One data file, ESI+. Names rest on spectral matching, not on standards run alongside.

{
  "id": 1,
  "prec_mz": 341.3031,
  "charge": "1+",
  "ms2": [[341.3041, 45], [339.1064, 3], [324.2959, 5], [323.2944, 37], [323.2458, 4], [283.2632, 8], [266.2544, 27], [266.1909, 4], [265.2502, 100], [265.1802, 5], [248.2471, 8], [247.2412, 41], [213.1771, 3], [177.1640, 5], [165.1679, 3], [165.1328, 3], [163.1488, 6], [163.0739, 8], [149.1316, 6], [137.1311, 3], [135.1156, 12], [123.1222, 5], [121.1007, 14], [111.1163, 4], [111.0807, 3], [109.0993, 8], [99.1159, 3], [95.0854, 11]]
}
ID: Ion formula C21H41O3+; adduct and structure open. Likely class: Fatty Acyls. tR 8.0 min.

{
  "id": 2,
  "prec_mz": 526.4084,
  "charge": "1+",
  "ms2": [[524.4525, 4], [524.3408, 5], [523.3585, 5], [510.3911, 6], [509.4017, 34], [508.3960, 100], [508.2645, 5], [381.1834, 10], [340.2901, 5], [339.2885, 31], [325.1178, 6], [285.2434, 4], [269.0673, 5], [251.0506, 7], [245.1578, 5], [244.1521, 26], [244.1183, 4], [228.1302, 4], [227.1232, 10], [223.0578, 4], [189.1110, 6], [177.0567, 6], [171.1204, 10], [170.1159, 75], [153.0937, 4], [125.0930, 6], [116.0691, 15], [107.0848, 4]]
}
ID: Likely formula C30H55NO6 ([M+H]+, ion C30H56NO6+). Likely class: Glycerolipids. tR 7.6 min.

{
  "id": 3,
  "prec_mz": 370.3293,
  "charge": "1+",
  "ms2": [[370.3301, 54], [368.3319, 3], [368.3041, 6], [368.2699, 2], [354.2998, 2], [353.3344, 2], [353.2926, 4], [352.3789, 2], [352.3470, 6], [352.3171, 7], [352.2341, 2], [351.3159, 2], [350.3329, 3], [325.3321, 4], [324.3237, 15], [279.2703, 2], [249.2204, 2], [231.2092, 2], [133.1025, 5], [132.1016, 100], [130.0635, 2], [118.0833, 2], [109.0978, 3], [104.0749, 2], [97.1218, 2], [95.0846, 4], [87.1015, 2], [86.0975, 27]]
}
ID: Likely formula C22H43NO3 ([M+H]+, ion C22H44NO3+). Likely class: Carboxylic acids and derivatives. tR 7.6 min.
Chance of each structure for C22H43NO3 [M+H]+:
- Leu-C16:0, CCCCCCCCCCCCCCCC(=O)NC(CC(C)C)C(=O)O: 0.38
- N-Palmitoyl isoleucine, CCCCCCCCCCCCCCCC(=O)NC(C(=O)O)C(C)CC: 0.15
- other: 0.47

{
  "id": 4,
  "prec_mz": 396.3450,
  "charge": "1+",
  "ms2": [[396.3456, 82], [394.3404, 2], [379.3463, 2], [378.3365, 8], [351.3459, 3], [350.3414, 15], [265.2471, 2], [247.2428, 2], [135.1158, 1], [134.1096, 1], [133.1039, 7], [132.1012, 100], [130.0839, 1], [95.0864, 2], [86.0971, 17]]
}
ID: Tentative: FA 18:1 amide of leucine (C24H45NO3, [M+H]+). Ambiguous: FA 18:1 amide of isoleucine fits too. Belongs to N-acyl amide. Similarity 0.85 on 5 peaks. tR 7.6 min.

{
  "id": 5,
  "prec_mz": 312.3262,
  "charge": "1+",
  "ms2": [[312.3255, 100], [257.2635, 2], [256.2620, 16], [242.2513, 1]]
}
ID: Ion formula C20H42NO+; adduct and structure open. tR 7.9 min.
Chance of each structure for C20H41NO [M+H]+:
- N-tert-butylhexadecanamide, CCCCCCCCCCCCCCCC(=O)NC(C)(C)C: 0.28
- Palmitamide, N-isobutyl-, CCCCCCCCCCCCCCCC(=O)NCC(C)C: 0.04
- N-butylhexadecanamide, CCCCCCCCCCCCCCCC(=O)NCCCC: 0.03
- other: 0.65

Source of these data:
Source given for the study: environmental samples
Acquired on: maXis
Study design: Soil swabs were collected near human cadavers placed outdoors at three facilities across four seasons to follow metabolite changes during decomposition. Blank swabs and solvent blanks were included.
Method: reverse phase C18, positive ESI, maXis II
Material: soil swab near human cadaver
Treatment: cadaver decomposition
Setting: semi-arid steppe facility
Dataset: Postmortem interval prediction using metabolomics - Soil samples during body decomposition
